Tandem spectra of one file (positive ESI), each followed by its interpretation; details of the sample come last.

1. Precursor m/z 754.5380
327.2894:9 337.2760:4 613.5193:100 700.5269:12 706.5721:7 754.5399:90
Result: [M+H]+ of PE 37:4, C42H76NO8P (rule-based lipid annotation). Retention time: 6.7 min.

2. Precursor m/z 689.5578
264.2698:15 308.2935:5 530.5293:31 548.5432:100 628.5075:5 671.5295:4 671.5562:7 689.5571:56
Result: Likely formula C38H77N2O6P ([M+H]+, ion C38H78N2O6P+). Confidence 0.98. Retention time: 6.6 min.

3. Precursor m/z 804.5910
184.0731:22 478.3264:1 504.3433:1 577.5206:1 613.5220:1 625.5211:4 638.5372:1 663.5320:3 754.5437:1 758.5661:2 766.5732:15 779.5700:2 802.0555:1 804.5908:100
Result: The ion is best explained as C47H83NO7P+. Retention time: 6.7 min.

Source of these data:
Source: Rattus norvegicus
Study design: Rats received bilateral rotator cuff tears of the supraspinatus muscle. Muscle lipidomes were profiled at 0, 10, 30 and 60 days after surgery to follow changes over time.
Preparation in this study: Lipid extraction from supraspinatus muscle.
This injection: material: supraspinatus muscle; health: rotator cuff tear; setting: right shoulder; time: 0 days after surgery
Title: Metabolomics Workbench ST000666 - GNPS - Rat Rotator Cuff Lipidomics
